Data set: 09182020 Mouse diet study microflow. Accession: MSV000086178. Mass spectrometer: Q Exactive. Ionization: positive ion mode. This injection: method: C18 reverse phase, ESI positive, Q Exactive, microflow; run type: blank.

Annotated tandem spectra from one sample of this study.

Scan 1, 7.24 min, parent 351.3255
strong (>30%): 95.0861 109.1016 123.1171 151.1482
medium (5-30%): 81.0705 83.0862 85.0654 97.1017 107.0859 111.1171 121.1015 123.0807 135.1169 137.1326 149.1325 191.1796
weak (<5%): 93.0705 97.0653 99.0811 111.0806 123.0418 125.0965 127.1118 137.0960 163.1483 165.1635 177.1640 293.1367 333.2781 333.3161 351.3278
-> Ion C23H43O2+, likely [M+H]+ of C23H42O2; structure open. Confidence 0.76.
Peak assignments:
351.3278 precursor
191.1796 C14H23+ (C9H20O2 lost)
163.1483 C12H19+ (C11H24O2 lost)
151.1482 C11H19+
149.1325 C11H17+
137.1326 C10H17+
127.1118 C8H15O+
111.1171 C8H15+
109.1016 C8H13+
107.0859 C8H11+
97.1017 C7H13+
95.0861 C7H11+
85.0654 C5H9O+
83.0862 C6H11+
81.0705 C6H9+

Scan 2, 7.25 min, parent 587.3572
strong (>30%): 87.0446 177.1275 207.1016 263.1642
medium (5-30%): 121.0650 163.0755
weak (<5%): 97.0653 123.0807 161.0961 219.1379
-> C34H50O8, [M+H]+, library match (level 2). SMILES Cc1cc(CCC(=O)OCCOCCOCCOC(=O)CCc2cc(C)c(O)c(C(C)(C)C)c2)cc(C(C)(C)C)c1O Regioisomers cannot be ruled out by MS2.
Peak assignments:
263.1642 C16H23O3+
219.1379 C14H19O2+
207.1016 C12H15O3+
177.1275 C12H17O+
163.0755 C10H11O2+
121.0650 C8H9O+
87.0446 C4H7O2+

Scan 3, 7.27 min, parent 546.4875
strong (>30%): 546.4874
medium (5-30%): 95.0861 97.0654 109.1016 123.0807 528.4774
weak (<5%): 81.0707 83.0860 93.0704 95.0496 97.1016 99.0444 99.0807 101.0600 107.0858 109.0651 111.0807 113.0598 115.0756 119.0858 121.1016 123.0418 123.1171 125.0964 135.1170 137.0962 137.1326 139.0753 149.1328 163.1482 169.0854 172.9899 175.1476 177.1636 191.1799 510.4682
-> Ion formula probably C35H64NO3+. Confidence 0.84.
Peak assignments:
546.4874 precursor
528.4774 C35H62NO2+ (H2O lost)
510.4682 C35H60NO+ (2 H2O lost)
191.1799 C14H23+
177.1636 C13H21+
163.1482 C12H19+
149.1328 C11H17+
139.0753 C8H11O2+
137.1326 C10H17+
119.0858 C9H11+
115.0756 C6H11O2+
113.0598 C6H9O2+
111.0807 C7H11O+
109.1016 C8H13+
109.0651 C7H9O+
107.0858 C8H11+
101.0600 C5H9O2+
99.0807 C6H11O+
99.0444 C5H7O2+
97.1016 C7H13+
97.0654 C6H9O+
95.0861 C7H11+
95.0496 C6H7O+
93.0704 C7H9+
83.0860 C6H11+
81.0707 C6H9+

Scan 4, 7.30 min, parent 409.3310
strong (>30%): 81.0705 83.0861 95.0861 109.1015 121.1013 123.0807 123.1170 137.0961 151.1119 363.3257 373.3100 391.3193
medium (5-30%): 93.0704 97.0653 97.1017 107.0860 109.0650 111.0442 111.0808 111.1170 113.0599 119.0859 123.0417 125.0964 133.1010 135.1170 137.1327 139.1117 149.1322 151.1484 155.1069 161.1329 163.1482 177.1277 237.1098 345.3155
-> Ion formula C25H45O4+; adduct and structure open. Confidence 0.94.
Peak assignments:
373.3100 C25H41O2+ (2 H2O lost)
363.3257 C24H43O2+ (CH2O2 lost)
345.3155 C24H41O+ (CH2O2 + H2O lost)
177.1277 C12H17O+
163.1482 C12H19+
161.1329 C12H17+
155.1069 C9H15O2+
151.1484 C11H19+
151.1119 C10H15O+
149.1322 C11H17+
139.1117 C9H15O+
137.1327 C10H17+
133.1010 C10H13+
119.0859 C9H11+
113.0599 C6H9O2+
111.1170 C8H15+
111.0808 C7H11O+
111.0442 C6H7O2+
109.1015 C8H13+
109.0650 C7H9O+
107.0860 C8H11+
97.1017 C7H13+
97.0653 C6H9O+
95.0861 C7H11+
93.0704 C7H9+
83.0861 C6H11+
81.0705 C6H9+

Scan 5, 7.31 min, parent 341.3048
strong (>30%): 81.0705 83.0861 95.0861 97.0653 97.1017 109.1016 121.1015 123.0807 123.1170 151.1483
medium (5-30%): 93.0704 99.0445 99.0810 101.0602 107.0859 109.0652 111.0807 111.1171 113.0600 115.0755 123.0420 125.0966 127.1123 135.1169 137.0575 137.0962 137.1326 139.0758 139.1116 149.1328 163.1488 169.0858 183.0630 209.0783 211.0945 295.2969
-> Ion formula C21H41O3+; adduct and structure open. Confidence 0.98.
Peak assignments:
163.1488 C12H19+ (C9H22O3 lost)
151.1483 C11H19+ (C10H22O3 lost)
149.1328 C11H17+ (C10H24O3 lost)
139.1116 C9H15O+
139.0758 C8H11O2+
137.1326 C10H17+
127.1123 C8H15O+
115.0755 C6H11O2+
113.0600 C6H9O2+
111.1171 C8H15+
111.0807 C7H11O+
109.1016 C8H13+
109.0652 C7H9O+
107.0859 C8H11+
101.0602 C5H9O2+
99.0810 C6H11O+
99.0445 C5H7O2+
97.1017 C7H13+
97.0653 C6H9O+
95.0861 C7H11+
93.0704 C7H9+
83.0861 C6H11+
81.0705 C6H9+

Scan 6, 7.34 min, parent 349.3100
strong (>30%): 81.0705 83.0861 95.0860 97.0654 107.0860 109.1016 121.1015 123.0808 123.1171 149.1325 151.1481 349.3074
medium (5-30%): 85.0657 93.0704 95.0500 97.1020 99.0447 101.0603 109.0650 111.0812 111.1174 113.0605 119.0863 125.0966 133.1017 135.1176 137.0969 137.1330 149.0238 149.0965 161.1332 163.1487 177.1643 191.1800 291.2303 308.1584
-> Ion formula C23H41O2+; adduct and structure open. Confidence 0.99.
Peak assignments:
349.3074 precursor
191.1800 C14H23+ (C9H18O2 lost)
177.1643 C13H21+ (C10H20O2 lost)
163.1487 C12H19+ (C11H22O2 lost)
161.1332 C12H17+ (C11H24O2 lost)
151.1481 C11H19+ (C12H22O2 lost)
149.1325 C11H17+
149.0965 C10H13O+
137.1330 C10H17+
133.1017 C10H13+
119.0863 C9H11+
113.0605 C6H9O2+
111.1174 C8H15+
111.0812 C7H11O+
109.1016 C8H13+
109.0650 C7H9O+
107.0860 C8H11+
101.0603 C5H9O2+
99.0447 C5H7O2+
97.1020 C7H13+
97.0654 C6H9O+
95.0860 C7H11+
95.0500 C6H7O+
93.0704 C7H9+
85.0657 C5H9O+
83.0861 C6H11+
81.0705 C6H9+

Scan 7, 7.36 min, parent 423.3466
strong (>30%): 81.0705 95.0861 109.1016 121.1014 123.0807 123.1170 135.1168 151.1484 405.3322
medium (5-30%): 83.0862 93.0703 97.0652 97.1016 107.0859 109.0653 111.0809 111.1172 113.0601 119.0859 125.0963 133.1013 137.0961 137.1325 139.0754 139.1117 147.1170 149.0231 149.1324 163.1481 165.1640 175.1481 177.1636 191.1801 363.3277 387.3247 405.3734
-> Ion formula C26H47O4+; adduct and structure open. Confidence 0.94.
Peak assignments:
363.3277 C24H43O2+ (C2H4O2 lost)
191.1801 C14H23+
177.1636 C13H21+
175.1481 C13H19+
165.1640 C12H21+
163.1481 C12H19+
151.1484 C11H19+
149.1324 C11H17+
147.1170 C11H15+
139.1117 C9H15O+
139.0754 C8H11O2+
137.1325 C10H17+
133.1013 C10H13+
119.0859 C9H11+
113.0601 C6H9O2+
111.1172 C8H15+
111.0809 C7H11O+
109.1016 C8H13+
109.0653 C7H9O+
107.0859 C8H11+
97.1016 C7H13+
97.0652 C6H9O+
95.0861 C7H11+
93.0703 C7H9+
83.0862 C6H11+
81.0705 C6H9+

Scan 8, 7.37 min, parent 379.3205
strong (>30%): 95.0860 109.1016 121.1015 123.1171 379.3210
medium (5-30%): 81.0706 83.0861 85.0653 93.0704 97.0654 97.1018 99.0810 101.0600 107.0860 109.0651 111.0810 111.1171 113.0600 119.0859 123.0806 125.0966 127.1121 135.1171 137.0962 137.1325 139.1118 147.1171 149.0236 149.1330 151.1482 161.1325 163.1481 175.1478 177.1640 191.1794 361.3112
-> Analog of FA 20:2; mass difference +70.0419, +C4H6O. Ion C24H43O3+, neutral C24H42O3. Treat the relationship as a lead only.
Peak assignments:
379.3210 precursor
361.3112 C24H41O2+ (H2O lost)
191.1794 C14H23+ (C10H20O3 lost)
177.1640 C13H21+
175.1478 C13H19+
163.1481 C12H19+
161.1325 C12H17+
151.1482 C11H19+
149.1330 C11H17+
147.1171 C11H15+
137.1325 C10H17+
119.0859 C9H11+
111.1171 C8H15+
111.0810 C7H11O+
109.1016 C8H13+
109.0651 C7H9O+
107.0860 C8H11+
99.0810 C6H11O+
97.1018 C7H13+
97.0654 C6H9O+
95.0860 C7H11+
93.0704 C7H9+
85.0653 C5H9O+
83.0861 C6H11+
81.0706 C6H9+

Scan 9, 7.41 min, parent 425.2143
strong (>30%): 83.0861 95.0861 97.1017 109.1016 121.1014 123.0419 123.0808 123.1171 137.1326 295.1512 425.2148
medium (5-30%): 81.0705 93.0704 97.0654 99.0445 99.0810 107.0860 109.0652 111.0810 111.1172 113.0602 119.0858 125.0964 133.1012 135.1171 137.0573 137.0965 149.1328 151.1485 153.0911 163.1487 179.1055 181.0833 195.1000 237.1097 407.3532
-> Ion C20H34NaO8+, likely [M+Na]+ of C20H34O8; structure open. Confidence 0.90.
Peak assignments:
425.2148 precursor
237.1097 C11H18NaO4+ (C9H16O4 lost)
195.1000 C9H16NaO3+
181.0833 C8H14NaO3+
179.1055 C9H16NaO2+
163.1487 C12H19+
153.0911 C9H13O2+
151.1485 C11H19+
149.1328 C11H17+
137.1326 C10H17+
137.0573 C6H10NaO2+
133.1012 C10H13+
119.0858 C9H11+
113.0602 C6H9O2+
111.1172 C8H15+
111.0810 C7H11O+
109.1016 C8H13+
109.0652 C7H9O+
107.0860 C8H11+
99.0810 C6H11O+
99.0445 C5H7O2+
97.1017 C7H13+
97.0654 C6H9O+
95.0861 C7H11+
93.0704 C7H9+
83.0861 C6H11+
81.0705 C6H9+

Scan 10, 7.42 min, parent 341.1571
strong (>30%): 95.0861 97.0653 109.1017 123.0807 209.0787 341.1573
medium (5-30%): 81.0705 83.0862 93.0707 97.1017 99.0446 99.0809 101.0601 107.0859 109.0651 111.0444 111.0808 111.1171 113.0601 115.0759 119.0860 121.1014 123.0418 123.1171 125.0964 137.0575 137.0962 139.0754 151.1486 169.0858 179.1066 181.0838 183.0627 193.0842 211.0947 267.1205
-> Ion formula C15H26NaO7+; adduct and structure open. Another ion of the same compound would help confirm this. Confidence 0.92.
Peak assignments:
341.1573 precursor
267.1205 C12H20NaO5+ (C3H6O2 lost)
211.0947 C9H16NaO4+ (C6H10O3 lost)
209.0787 C9H14NaO4+ (C6H12O3 lost)
193.0842 C9H14NaO3+ (C6H12O4 lost)
183.0627 C7H12NaO4+ (C8H14O3 lost)
181.0838 C8H14NaO3+ (C7H12O4 lost)
179.1066 C11H15O2+ (C4H11NaO5 lost)
169.0858 C9H13O3+ (C6H13NaO4 lost)
151.1486 C11H19+ (C4H7NaO7 lost)
139.0754 C8H11O2+
137.0575 C6H10NaO2+
119.0860 C9H11+
115.0759 C6H11O2+
113.0601 C6H9O2+
111.1171 C8H15+
111.0808 C7H11O+
111.0444 C6H7O2+
109.1017 C8H13+
109.0651 C7H9O+
107.0859 C8H11+
101.0601 C5H9O2+
99.0809 C6H11O+
99.0446 C5H7O2+
97.1017 C7H13+
97.0653 C6H9O+
95.0861 C7H11+
93.0707 C7H9+
83.0862 C6H11+
81.0705 C6H9+

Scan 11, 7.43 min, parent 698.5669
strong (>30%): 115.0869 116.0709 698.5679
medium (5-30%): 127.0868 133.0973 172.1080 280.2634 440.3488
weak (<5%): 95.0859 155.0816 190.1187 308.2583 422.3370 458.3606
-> Ion C39H76N3O7+, likely [M+H]+ of C39H75N3O7; structure open. Confidence 0.93.
Chance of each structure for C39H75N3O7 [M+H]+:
20% CC(C)CCCCCCCCCCCC(CC(=O)NCC(=O)NC(CCCN)C(=O)O)OC(=O)CC(O)CCCCCCCCCC(C)C (in silico)
8% CC(C)CCCCCCCCCCCC(CC(=O)NCC(=O)NC(CCCN)C(=O)O)OC(=O)C(O)CCCCCCCCCCC(C)C
72% other
Peak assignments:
698.5679 precursor
440.3488 C24H46N3O4+
280.2634 C18H34NO+
172.1080 C7H14N3O2+
133.0973 C5H13N2O2+
127.0868 C6H11N2O+
116.0709 C5H10NO2+
115.0869 C5H11N2O+

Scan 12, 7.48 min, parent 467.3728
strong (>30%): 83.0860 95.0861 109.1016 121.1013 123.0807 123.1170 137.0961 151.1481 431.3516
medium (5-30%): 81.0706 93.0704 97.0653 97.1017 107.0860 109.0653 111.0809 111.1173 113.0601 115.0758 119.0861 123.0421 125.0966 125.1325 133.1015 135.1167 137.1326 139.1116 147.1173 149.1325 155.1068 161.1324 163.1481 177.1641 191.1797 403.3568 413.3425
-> Ion formula probably C28H51O5+. Confidence 0.84.
Peak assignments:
431.3516 C28H47O3+ (2 H2O lost)
413.3425 C28H45O2+ (3 H2O lost)
403.3568 C27H47O2+ (CH2O2 + H2O lost)
191.1797 C14H23+
177.1641 C13H21+
163.1481 C12H19+
161.1324 C12H17+
155.1068 C9H15O2+
151.1481 C11H19+
149.1325 C11H17+
147.1173 C11H15+
139.1116 C9H15O+
137.1326 C10H17+
133.1015 C10H13+
125.1325 C9H17+
119.0861 C9H11+
115.0758 C6H11O2+
113.0601 C6H9O2+
111.1173 C8H15+
111.0809 C7H11O+
109.1016 C8H13+
109.0653 C7H9O+
107.0860 C8H11+
97.1017 C7H13+
97.0653 C6H9O+
95.0861 C7H11+
93.0704 C7H9+
83.0860 C6H11+
81.0706 C6H9+

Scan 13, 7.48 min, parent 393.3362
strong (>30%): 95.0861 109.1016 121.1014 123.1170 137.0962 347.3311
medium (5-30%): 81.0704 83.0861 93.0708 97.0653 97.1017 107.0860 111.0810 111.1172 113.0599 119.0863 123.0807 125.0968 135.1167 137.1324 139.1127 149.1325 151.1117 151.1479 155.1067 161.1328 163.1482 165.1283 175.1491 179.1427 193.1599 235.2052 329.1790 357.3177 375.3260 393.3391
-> Ion formula probably C25H45O3+. Confidence 0.82.
Peak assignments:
393.3391 precursor
375.3260 C25H43O2+ (H2O lost)
357.3177 C25H41O+ (2 H2O lost)
347.3311 C24H43O+ (CH2O2 lost)
193.1599 C13H21O+
179.1427 C12H19O+
175.1491 C13H19+
165.1283 C11H17O+
163.1482 C12H19+
161.1328 C12H17+
155.1067 C9H15O2+
151.1479 C11H19+
151.1117 C10H15O+
149.1325 C11H17+
139.1127 C9H15O+
137.1324 C10H17+
119.0863 C9H11+
113.0599 C6H9O2+
111.1172 C8H15+
111.0810 C7H11O+
109.1016 C8H13+
107.0860 C8H11+
97.1017 C7H13+
97.0653 C6H9O+
95.0861 C7H11+
93.0708 C7H9+
83.0861 C6H11+
81.0704 C6H9+

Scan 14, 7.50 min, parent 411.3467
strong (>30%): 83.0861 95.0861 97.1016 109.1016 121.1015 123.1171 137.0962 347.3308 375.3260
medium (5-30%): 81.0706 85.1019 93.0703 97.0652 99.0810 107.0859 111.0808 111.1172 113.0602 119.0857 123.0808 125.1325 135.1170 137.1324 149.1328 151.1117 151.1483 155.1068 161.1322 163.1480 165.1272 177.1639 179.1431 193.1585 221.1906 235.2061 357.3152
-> Ion C25H47O4+, likely [M+H]+ of C25H46O4; structure open. Confidence 0.85.
Peak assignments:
375.3260 C25H43O2+ (2 H2O lost)
357.3152 C25H41O+ (3 H2O lost)
347.3308 C24H43O+ (CH2O2 + H2O lost)
235.2061 C16H27O+ (C9H20O3 lost)
221.1906 C15H25O+ (C10H22O3 lost)
193.1585 C13H21O+
179.1431 C12H19O+
177.1639 C13H21+
165.1272 C11H17O+
163.1480 C12H19+
161.1322 C12H17+
155.1068 C9H15O2+
151.1483 C11H19+
151.1117 C10H15O+
149.1328 C11H17+
137.1324 C10H17+
125.1325 C9H17+
119.0857 C9H11+
113.0602 C6H9O2+
111.1172 C8H15+
111.0808 C7H11O+
109.1016 C8H13+
107.0859 C8H11+
99.0810 C6H11O+
97.1016 C7H13+
97.0652 C6H9O+
95.0861 C7H11+
93.0703 C7H9+
85.1019 C6H13+
83.0861 C6H11+
81.0706 C6H9+

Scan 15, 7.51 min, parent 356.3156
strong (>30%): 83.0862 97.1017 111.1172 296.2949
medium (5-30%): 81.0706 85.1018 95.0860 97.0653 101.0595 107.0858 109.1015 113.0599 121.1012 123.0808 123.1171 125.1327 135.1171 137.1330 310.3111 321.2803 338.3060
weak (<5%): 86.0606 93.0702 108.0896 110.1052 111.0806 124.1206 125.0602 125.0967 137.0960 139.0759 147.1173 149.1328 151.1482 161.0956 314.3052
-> Ion C21H42NO3+, likely [M+H]+ of C21H41NO3; structure open. Confidence 0.72.
Peak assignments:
338.3060 C21H40NO2+ (H2O lost)
321.2803 C21H37O2+ (H2O + NH3 lost)
314.3052 C19H40NO2+ (C2H2O lost)
310.3111 C20H40NO+ (CH2O2 lost)
296.2949 C19H38NO+ (C2H4O2 lost)
151.1482 C11H19+
139.0759 C8H11O2+
137.1330 C10H17+
125.1327 C9H17+
113.0599 C6H9O2+
111.1172 C8H15+
111.0806 C7H11O+
109.1015 C8H13+
107.0858 C8H11+
101.0595 C5H9O2+
97.1017 C7H13+
97.0653 C6H9O+
95.0860 C7H11+
86.0606 C4H8NO+
85.1018 C6H13+
83.0862 C6H11+
81.0706 C6H9+

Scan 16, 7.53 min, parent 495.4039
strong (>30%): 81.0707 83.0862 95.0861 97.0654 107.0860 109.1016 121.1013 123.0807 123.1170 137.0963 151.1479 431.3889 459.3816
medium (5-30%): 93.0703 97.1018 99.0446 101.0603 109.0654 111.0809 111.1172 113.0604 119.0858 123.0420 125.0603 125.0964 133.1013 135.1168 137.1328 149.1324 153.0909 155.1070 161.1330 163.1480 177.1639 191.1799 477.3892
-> Ion formula C30H55O5+; adduct and structure open. Confidence 0.91.
Chance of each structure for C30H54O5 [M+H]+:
11% CC(=CCCC=C(C)CCC(O)C1(C)CCC(C(C)(C)O)O1)CCC=C(C)CCC(O)C(C)(C)O
89% other
Peak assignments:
431.3889 C29H51O2+ (CH2O2 + H2O lost)
191.1799 C14H23+
177.1639 C13H21+
163.1480 C12H19+
161.1330 C12H17+
155.1070 C9H15O2+
153.0909 C9H13O2+
151.1479 C11H19+
149.1324 C11H17+
137.1328 C10H17+
133.1013 C10H13+
125.0603 C7H9O2+
119.0858 C9H11+
113.0604 C6H9O2+
111.1172 C8H15+
111.0809 C7H11O+
109.1016 C8H13+
109.0654 C7H9O+
107.0860 C8H11+
101.0603 C5H9O2+
99.0446 C5H7O2+
97.1018 C7H13+
97.0654 C6H9O+
95.0861 C7H11+
93.0703 C7H9+
83.0862 C6H11+
81.0707 C6H9+

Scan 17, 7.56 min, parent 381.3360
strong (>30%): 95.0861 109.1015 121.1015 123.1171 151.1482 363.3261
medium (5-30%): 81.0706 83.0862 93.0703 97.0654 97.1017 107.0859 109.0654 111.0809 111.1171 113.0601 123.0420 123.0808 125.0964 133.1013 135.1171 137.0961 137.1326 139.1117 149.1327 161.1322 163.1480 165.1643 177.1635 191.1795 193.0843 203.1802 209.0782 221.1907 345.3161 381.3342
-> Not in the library, but it fragments like FA 22:1 offset by +42.0106 = +C2H2O. Formula C24H44O3, [M+H]+. The scaffold is a hypothesis.
Peak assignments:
381.3342 precursor
363.3261 C24H43O2+ (H2O lost)
345.3161 C24H41O+ (2 H2O lost)
221.1907 C15H25O+ (C9H20O2 lost)
191.1795 C14H23+ (C10H22O3 lost)
177.1635 C13H21+
165.1643 C12H21+
163.1480 C12H19+
151.1482 C11H19+
149.1327 C11H17+
139.1117 C9H15O+
137.1326 C10H17+
113.0601 C6H9O2+
111.1171 C8H15+
111.0809 C7H11O+
109.1015 C8H13+
109.0654 C7H9O+
107.0859 C8H11+
97.1017 C7H13+
97.0654 C6H9O+
95.0861 C7H11+
93.0703 C7H9+
83.0862 C6H11+
81.0706 C6H9+

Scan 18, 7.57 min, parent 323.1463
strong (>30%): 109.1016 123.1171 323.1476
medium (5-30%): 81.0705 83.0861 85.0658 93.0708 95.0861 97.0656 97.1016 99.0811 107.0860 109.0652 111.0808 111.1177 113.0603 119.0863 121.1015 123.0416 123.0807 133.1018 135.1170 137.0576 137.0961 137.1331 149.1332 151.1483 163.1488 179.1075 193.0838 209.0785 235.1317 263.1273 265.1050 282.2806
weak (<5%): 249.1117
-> Ion C15H24NaO6+, likely [M+Na]+ of C15H24O6; structure open. Confidence 0.94.
Peak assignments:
323.1476 precursor
265.1050 C12H18NaO5+ (C3H6O lost)
263.1273 C13H20NaO4+ (C2H4O2 lost)
235.1317 C12H20NaO3+ (C3H4O3 lost)
209.0785 C9H14NaO4+ (C6H10O2 lost)
193.0838 C9H14NaO3+ (C6H10O3 lost)
179.1075 C11H15O2+ (C4H9NaO4 lost)
163.1488 C12H19+ (C3H5NaO6 lost)
151.1483 C11H19+ (C4H5NaO6 lost)
149.1332 C11H17+ (C4H7NaO6 lost)
137.1331 C10H17+ (C5H7NaO6 lost)
137.0576 C6H10NaO2+ (C9H14O4 lost)
133.1018 C10H13+ (C5H11NaO6 lost)
119.0863 C9H11+
113.0603 C6H9O2+
111.1177 C8H15+
111.0808 C7H11O+
109.1016 C8H13+
109.0652 C7H9O+
107.0860 C8H11+
99.0811 C6H11O+
97.1016 C7H13+
97.0656 C6H9O+
95.0861 C7H11+
93.0708 C7H9+
85.0658 C5H9O+
83.0861 C6H11+
81.0705 C6H9+
